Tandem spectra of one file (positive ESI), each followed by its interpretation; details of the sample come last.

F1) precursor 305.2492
* 305.247	100 "C20H33O2+ (precursor)"
* 287.236	11 "C20H31O+ (loss of H2O)"
* 269.228	5 "C20H29+ (loss of 2 H2O)"
* 259.213	7
* 250.114	5
* 245.224	7 "C18H29+ (loss of C2H4O2)"
* 235.168	5 "C15H23O2+ (loss of C5H10)"
* 223.168	8 "C14H23O2+ (loss of C6H10)"
* 217.193	6 "C16H25+ (loss of C4H8O2)"
* 213.158	5
* 207.138	11 "C13H19O2+ (loss of C7H14)"
* 205.192	5
* 203.178	9 "C15H23+"
* 203.144	7 "C14H19O+"
* 189.130	6
* 185.128	7
* 177.163	6 "C13H21+"
* 175.148	7 "C13H19+"
* 169.097	5
* 161.136	6
* 161.097	5 "C11H13O+"
* 157.100	6 "C12H13+"
* 153.093	7
* 147.117	17 "C11H15+"
* 135.115	8
* 133.100	7 "C10H13+"
* 133.068	4
* 131.085	6 "C10H11+"
* 129.070	6 "C10H9+"
* 123.119	6
* 121.100	6 "C9H13+"
* 120.963	5
* 119.086	6 "C9H11+"
* 105.070	8 "C8H9+"
* 93.069	6 "C7H9+"
* 91.053	7 "C7H7+"
Interpretation: Composition C20H33O2+; not identified further. It comes off at 564 s.

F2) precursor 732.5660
* 732.559	60 "C40H78NO10+ (precursor)"
* 730.525	9
* 729.496	10
* 728.524	8
* 715.592	9
* 714.547	8 "C40H76NO9+ (loss of H2O)"
* 688.140	7
* 565.310	7
* 564.304	17
* 563.394	5
* 563.301	45
* 558.546	18 "C34H72NO4+"
* 557.532	36
* 556.528	100 "C34H70NO4+"
* 540.524	8
* 539.518	20 "C38H67O+"
* 538.520	53 "C34H68NO3+"
* 520.510	18 "C34H66NO2+"
* 512.365	7
* 418.225	8
* 383.212	9
* 373.232	6
* 285.304	9
* 284.292	55 "C18H38NO+"
* 272.256	24 "C16H34NO2+"
* 267.285	6
* 266.286	28 "C18H36N+"
* 254.283	7 "C17H36N+"
* 254.248	8 "C16H32NO+"
* 253.069	9 "C12H13O6+"
* 251.223	8
* 197.080	7 "C10H13O4+"
* 193.130	8
* 192.072	8
* 184.071	15
* 177.117	11
Interpretation: Ion C40H78NO10+, likely [M+H]+ of C40H77NO10; structure open. Class: Sphingolipids. It comes off at 707 s.
Ranked candidates for C40H77NO10 [M+H]+: CCCCCCCCCCCCCCCC(O)C(COC1OC(C(=O)O)C(O)C(O)C1O)NC(=O)C(O)CCCCCCCCCCCCCC (in silico): 22%; something else: 78%

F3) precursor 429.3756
* 429.374	100 "C29H49O2+ (precursor)"
* 359.293	3 "C24H39O2+ (loss of C5H10)"
* 317.246	2 "C21H33O2+"
* 261.183	2 "C17H25O2+"
* 247.167	3 "C16H23O2+"
* 233.153	4 "C15H21O2+"
* 220.140	2
* 219.138	7 "C14H19O2+"
* 206.124	3
* 205.123	7 "C13H17O2+"
* 204.116	3
* 203.108	4 "C13H15O2+"
* 201.127	3 "C14H17O+"
* 192.110	4
* 191.106	13 "C12H15O2+"
* 189.124	4
* 187.111	4 "C13H15O+"
* 186.105	4
* 177.127	6 "C12H17O+"
* 177.090	15 "C11H13O2+"
* 176.115	2
* 173.095	4 "C12H13O+"
* 166.093	11
* 165.090	54 "C10H13O2+"
* 163.113	16 "C11H15O+"
* 159.111	2
* 150.103	2
* 149.096	9 "C10H13O+"
* 146.105	2
* 145.101	4 "C11H13+"
* 137.096	4 "C9H13O+"
* 135.117	2 "C10H15+"
* 135.079	3 "C9H11O+"
* 122.069	3
* 121.105	4
Interpretation: Composition C29H49O2+; not identified further. Class: Prenol lipids. It comes off at 753 s.
Ranked candidates for C29H48O2 [M+H]+: Cc1c(C)c2c(c(C)c1O)CCC(C)(C=CCC(C)CCCC(C)CCCC(C)C)O2: 30%; C=C(C)C(CCC(C)CCCC(C)C)CCC1(C)CCc2c(C)c(O)c(C)c(C)c2O1: 5%; CC(=CCC1=C(C)C(=O)C(C)=C(C)C1=O)CCCC(C)CCCC(C)CCCC(C)C: 4%; something else: 61%

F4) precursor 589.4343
* 589.429	18 "C33H57N4O5+ (precursor)"
* 586.844	8
* 575.418	43 "C32H55N4O5+ (loss of CH2)"
* 462.315	20
* 364.265	17
* 363.264	74
* 349.253	8 "C20H33N2O3+"
* 325.102	8
* 322.716	5
* 311.149	6 "C17H19N4O2+"
* 307.188	7 "C18H27O4+"
* 252.185	6
* 250.181	100 "C15H24NO2+"
* 248.162	7
* 222.185	29 "C14H24NO+"
* 218.008	8
* 196.135	13 "C11H18NO2+"
* 109.065	8 "C7H9O+"
Interpretation: Composition C33H57N4O5+; not identified further. Another ion of the same compound would help confirm this. It comes off at 309 s.

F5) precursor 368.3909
* 368.390	100 "C24H50NO+ (precursor)"
* 366.368	1
* 314.328	1
* 313.332	2
* 312.325	14 "C20H42NO+ (loss of C4H8)"
* 284.295	1 "C18H38NO+ (loss of C6H12)"
* 273.790	2
* 258.271	1
* 257.266	2
* 256.265	6 "C16H34NO+"
* 256.162	1
* 238.251	1 "C16H32N+"
* 233.780	1
* 214.220	1
* 200.201	1 "C12H26NO+"
* 144.137	2 "C8H18NO+"
* 136.090	1
* 130.159	7 "C8H20N+"
* 102.093	3 "C5H12NO+"
Interpretation: Ion C24H50NO+, likely [M+H]+ of C24H49NO; structure open. Class: Fatty Acyls. It comes off at 765 s.
Ranked candidates for C24H49NO [M+H]+: N,N-dibutylhexadecanamide, CCCCCCCCCCCCCCCC(=O)N(CCCC)CCCC: 29%; CCCCCCCCCCCCCCCC(=O)N(CC(C)C)CC(C)C (in silico): 10%; something else: 61%

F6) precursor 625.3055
* 625.302	100 "C36H41N4O6+ (precursor)"
* 598.275	2
* 597.263	3
* 583.321	3
* 582.315	13
* 581.310	28 "C35H41N4O4+ (loss of CO2)"
* 580.299	5
* 579.297	8 "C35H39N4O4+ (loss of CH2O2)"
* 554.286	2 "C35H40NO5+ (loss of CHN3O)"
* 553.278	12 "C33H37N4O4+ (loss of C3H4O2)"
* 552.267	5
* 551.263	6 "C33H35N4O4+ (loss of C3H6O2)"
* 540.265	3
* 539.259	10
* 538.256	36 "C34H36NO5+ (loss of C2H5N3O)"
* 537.251	7 "C32H33N4O4+ (loss of C4H8O2)"
* 536.269	3
* 533.256	2 "C33H33N4O3+ (loss of C3H8O3)"
* 524.228	2 "C35H30N3O2+"
* 523.233	5 "C31H31N4O4+"
* 507.279	4
* 503.244	2
* 495.268	3
* 494.266	10
* 493.260	2 "C31H33N4O2+"
* 480.250	2
* 479.243	3
* 478.236	3
* 477.264	2
* 467.238	3
* 466.233	6
* 465.228	14
* 452.212	2
* 451.210	3
* 422.240	3
* 421.238	6
Interpretation: Ion C36H41N4O6+, likely [M+H]+ of C36H40N4O6; structure open. Class: Tetrapyrroles and derivatives. It comes off at 451 s.

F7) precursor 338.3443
* 338.342	100 "C22H44NO+ (precursor)"
* 322.319	4
* 321.316	19 "C22H41O+ (loss of NH3)"
* 304.308	2
* 303.304	6 "C22H39+ (loss of H2O + NH3)"
* 282.278	1 "C18H36NO+ (loss of C4H8)"
* 268.259	2
* 254.284	1 "C17H36N+ (loss of C5H8O)"
* 254.249	2 "C16H32NO+ (loss of C6H12)"
* 251.236	1 "C17H31O+ (loss of C5H13N)"
* 247.244	1
* 240.233	3 "C15H30NO+ (loss of C7H14)"
* 233.224	1
* 226.218	3 "C14H28NO+"
* 219.210	1
* 212.202	3 "C13H26NO+"
* 198.186	3 "C12H24NO+"
* 195.173	2 "C13H23O+"
* 191.178	1
* 184.169	2 "C11H22NO+"
* 170.153	1 "C10H20NO+"
* 163.147	2 "C12H19+"
* 156.138	1 "C9H18NO+"
* 151.144	2
* 149.134	3 "C11H17+"
* 142.121	1 "C8H16NO+"
* 139.148	1 "C10H19+"
* 139.110	2
* 135.117	2 "C10H15+"
* 125.128	1
* 123.116	1 "C9H15+"
* 121.099	1
* 114.092	2 "C6H12NO+"
* 111.116	1 "C8H15+"
* 109.099	2 "C8H13+"
* 100.076	2 "C5H10NO+"
Interpretation: Lipid FA 22:1 amide (C22H43NO, [M+H]+); chains and positions are not fixed. It comes off at 686 s.

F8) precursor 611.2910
* 611.286	100 "C35H39N4O6+ (precursor)"
* 593.266	2
* 579.251	2
* 569.296	3
* 568.300	13
* 567.295	28 "C34H39N4O4+ (loss of CO2)"
* 566.284	6
* 565.278	7 "C34H37N4O4+ (loss of CH2O2)"
* 552.271	4
* 551.266	6 "C33H35N4O4+ (loss of C2H4O2)"
* 550.262	3
* 540.257	4
* 539.257	15 "C33H35N2O5+ (loss of C2H4N2O)"
* 538.257	39 "C34H36NO5+ (loss of CH3N3O)"
* 537.252	6 "C32H33N4O4+ (loss of C3H6O2)"
* 535.273	2 "C33H35N4O3+ (loss of C2H4O3)"
* 534.257	2 "C30H36N3O6+ (loss of C5H3N)"
* 523.235	5 "C31H31N4O4+ (loss of C4H8O2)"
* 520.247	2
* 507.277	2
* 495.267	5 "C32H35N2O3+"
* 494.269	9
* 493.258	3
* 480.249	2
* 479.243	4
* 467.235	2
* 466.232	9
* 465.228	15
* 451.213	6
* 422.244	4
* 421.238	5
* 349.205	2
* 317.209	3
Interpretation: Ion C35H39N4O6+, likely [M+H]+ of C35H38N4O6; structure open. Class: Tetrapyrroles and derivatives. It comes off at 419 s.

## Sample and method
Sample origin: Cyanobacteria
Instrument: maXis
Preparation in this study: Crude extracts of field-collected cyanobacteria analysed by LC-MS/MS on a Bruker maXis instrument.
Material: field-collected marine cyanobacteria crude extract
Method: maXis LC-MS/MS
Study: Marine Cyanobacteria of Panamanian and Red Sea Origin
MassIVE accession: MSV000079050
